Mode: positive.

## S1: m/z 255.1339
{84.081, 0.287} C5H10N+; {89.060, 0.198} C4H9O2+;
{130.086, 0.128} C6H12NO2+; {134.097, 1.000} C9H12N+;
{146.097, 0.140} C10H12N+; {148.112, 0.092} C10H14N+;
{162.091, 0.079} C10H12NO+ (loss of C2H7NO3); {175.123, 0.087} C11H15N2+ (loss of CH4O4);
{191.118, 0.160} C11H15N2O+ (loss of CH2O2 + H2O); {192.102, 0.314} C11H14NO2+ (loss of CH5NO2);
{197.129, 0.278} C10H17N2O2+ (loss of C2H2O2); {209.119, 0.080};
{209.129, 0.336} C11H17N2O2+ (loss of CH2O2); {255.134, 0.319} C12H19N2O4+ precursor
Which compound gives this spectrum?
Likely formula C12H18N2O4 ([M+H]+, ion C12H19N2O4+). tR 1.0 min.
Ranked candidates for C12H18N2O4 [M+H]+: pyrraline, NC(CCCCn1c(C=O)ccc1CO)C(=O)O, p=9%; NC(CCCCn1cccc1C(=O)CO)C(=O)O (in silico), p=5%; not listed, p=86%

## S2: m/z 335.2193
{80.948, 0.060}; {90.977, 0.027};
{109.101, 0.026} C8H13+; {111.005, 0.038} C3H4NaO3+;
{123.081, 0.065}; {137.096, 0.019} C9H13O+;
{247.203, 0.353} C15H28NaO+ (loss of C3H4O3); {248.206, 0.076};
{273.219, 0.096} C17H30NaO+ (loss of CH2O3); {279.192, 0.019} C15H28NaO3+ (loss of C3H4O);
{289.214, 0.034} C17H30NaO2+ (loss of CH2O2); {317.209, 0.287} C18H30NaO3+ (loss of H2O);
{318.212, 0.046}; {335.219, 1.000} C18H32NaO4+ precursor
Which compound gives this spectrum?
Likely formula C18H32O4 ([M+Na]+, ion C18H32NaO4+). tR 4.8 min.

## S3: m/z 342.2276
{95.086, 0.428} C7H11+; {97.065, 1.000} C6H9O+;
{99.044, 0.781} C5H7O2+; {107.085, 0.339} C8H11+;
{109.065, 0.373} C7H9O+; {109.101, 0.519} C8H13+;
{111.081, 0.416} C7H11O+; {113.060, 0.473} C6H9O2+;
{121.101, 0.448} C9H13+; {123.081, 0.992};
{123.117, 0.358} C9H15+; {125.096, 0.296} C8H13O+;
{137.096, 0.332} C9H13O+; {291.195, 0.520}
Which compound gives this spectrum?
Tentative composition C18H32NO5+. tR 4.1 min.

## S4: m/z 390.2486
{57.070, 0.147} C4H9+; {71.086, 0.164} C5H11+;
{74.097, 0.483}; {97.065, 0.232} C6H9O+;
{99.044, 0.178} C5H7O2+; {101.060, 0.118} C5H9O2+;
{109.065, 0.104} C7H9O+; {111.081, 0.097} C7H11O+;
{113.060, 0.182} C6H9O2+; {115.075, 0.113} C6H11O2+;
{123.081, 0.184}; {149.023, 1.000} C8H5O3+;
{167.034, 0.102} C8H7O4+; {177.088, 0.099}
Identity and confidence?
The ion is C19H36NO7+. tR 3.7 min.

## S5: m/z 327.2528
{69.070, 1.000} C5H9+; {71.086, 0.210} C5H11+;
{83.086, 0.559} C6H11+; {95.086, 0.482} C7H11+;
{97.101, 0.618} C7H13+; {109.101, 0.406} C8H13+;
{111.117, 0.462} C8H15+; {121.101, 0.368} C9H13+;
{123.117, 0.285} C9H15+; {137.096, 0.340} C9H13O+;
{155.107, 0.627} C9H15O2+; {179.143, 0.261} C12H19O+;
{194.118, 0.599}; {263.237, 0.354} C18H31O+ (loss of CH2O2 + H2O)
What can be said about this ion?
Likely formula C19H34O4 ([M+H]+, ion C19H35O4+). tR 5.2 min.

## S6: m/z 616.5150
{67.055, 0.453} C5H7+; {69.070, 0.310} C5H9+;
{81.070, 0.834} C6H9+; {83.086, 0.286} C6H11+;
{95.086, 0.670} C7H11+; {97.101, 0.290} C7H13+;
{109.101, 0.490} C8H13+; {123.117, 0.342} C9H15+;
{135.117, 0.367} C10H15+; {217.195, 0.355} C16H25+;
{235.205, 0.344} C16H27O+; {261.221, 0.406} C18H29O+;
{279.232, 1.000} C18H31O2+; {297.242, 0.547} C18H33O3+
Best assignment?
The ion is C35H70NO7+. Class: Fatty Acyls. tR 6.7 min.

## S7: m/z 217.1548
{55.055, 0.053} C4H7+; {70.066, 0.034};
{72.081, 1.000} C4H10N+; {84.081, 0.094} C5H10N+;
{99.044, 0.041} C5H7O2+; {112.076, 0.104} C6H10NO+;
{114.066, 0.073}; {118.087, 0.032};
{120.081, 0.108} C8H10N+ (loss of C2H11NO3); {154.123, 0.032};
{154.942, 0.035}; {172.952, 0.096};
{190.963, 0.032}; {217.155, 0.044} C10H21N2O3+ precursor
Annotation?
Likely formula C10H20N2O3 ([M+H]+, ion C10H21N2O3+). Class: Carboxylic acids and derivatives. tR 0.5 min.
Ranked candidates for C10H20N2O3 [M+H]+: Valylvaline, CC(C)C(N)C(=O)NC(C(=O)O)C(C)C, p=30%; not listed, p=70%

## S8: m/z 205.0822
{60.045, 0.144} C2H6NO+; {60.081, 0.160} C3H10N+;
{70.029, 0.281} C3H4NO+; {70.065, 0.124} C4H8N+;
{72.081, 0.226} C4H10N+; {74.024, 0.161} C2H4NO2+;
{80.948, 0.301}; {84.044, 0.118} C4H6NO+;
{84.081, 0.258} C5H10N+; {85.028, 1.000} C4H5O2+;
{90.055, 0.399} C3H8NO2+; {135.092, 0.169};
{145.050, 0.130} C6H9O4+ (loss of CH4N2O); {159.076, 0.314} C6H11N2O3+ (loss of CH2O2)
What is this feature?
The ion is C7H13N2O5+. tR 0.3 min.

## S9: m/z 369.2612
{81.070, 0.031} C6H9+; {85.028, 0.025} C4H5O2+;
{95.086, 0.047} C7H11+; {97.065, 0.057} C6H9O+;
{99.044, 0.052} C5H7O2+; {109.101, 0.045} C8H13+;
{113.060, 0.031} C6H9O2+; {121.101, 0.030} C9H13+;
{123.042, 0.099} C5H8NaO2+; {123.081, 0.104};
{123.117, 0.030} C9H15+; {137.096, 0.044} C9H13O+;
{181.084, 0.055} C8H14NaO3+; {369.261, 1.000} C19H38NaO5+ precursor
What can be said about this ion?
Likely formula C19H38O5 ([M+Na]+, ion C19H38NaO5+). Class: Fatty Acyls. Another ion of the same compound would help confirm this. tR 4.4 min.

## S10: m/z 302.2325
{57.034, 0.386} C3H5O+; {71.049, 0.328} C4H7O+;
{85.029, 0.425} C4H5O2+; {95.086, 0.316} C7H11+;
{97.065, 0.733} C6H9O+; {99.044, 1.000} C5H7O2+;
{99.081, 0.370} C6H11O+; {101.060, 0.428} C5H9O2+;
{109.101, 0.354} C8H13+; {111.081, 0.488} C7H11O+;
{113.060, 0.573} C6H9O2+; {121.101, 0.509} C9H13+;
{123.081, 0.479}; {127.076, 0.344} C7H11O2+
Best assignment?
Tentative composition C16H32NO4+. tR 4.0 min.

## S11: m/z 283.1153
{97.065, 0.129} C6H9O+; {109.065, 0.081} C7H9O+;
{111.005, 0.091} C3H4NaO3+; {113.060, 0.070} C6H9O2+;
{123.042, 0.084} C5H8NaO2+; {123.081, 0.159};
{139.074, 0.097} C6H12NaO2+; {169.047, 0.072} C6H10NaO4+;
{192.102, 0.068}; {195.137, 0.141} C10H20NaO2+ (loss of C2O4);
{209.079, 1.000} C9H14NaO4+ (loss of C3H6O2); {210.082, 0.088};
{219.113, 0.080}; {283.115, 0.964} C12H20NaO6+ precursor
Annotation?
Likely formula C12H20O6 ([M+Na]+, ion C12H20NaO6+). tR 2.6 min.

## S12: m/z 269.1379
{97.065, 0.227} C6H9O+; {101.060, 0.143} C5H9O2+;
{109.065, 0.147} C7H9O+; {111.044, 0.107} C6H7O2+;
{111.081, 0.107} C7H11O+; {113.060, 0.182} C6H9O2+;
{121.101, 0.103} C9H13+; {123.081, 0.453};
{151.075, 0.110} C9H11O2+; {163.112, 0.112} C11H15O+;
{165.091, 1.000} C10H13O2+; {166.095, 0.103};
{205.122, 0.104} C13H17O2+ (loss of CH2O2 + H2O); {269.136, 0.206} C14H21O5+ precursor
What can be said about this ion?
The ion is C14H21O5+. tR 2.9 min.

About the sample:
Source: Mus musculus
Mass spectrometer: Q Exactive
Sample metadata: material: feces; treatment: mono-colonized with Streptococcus mitis
Dataset: Mono-Colonized GF Reporter Mice
Repository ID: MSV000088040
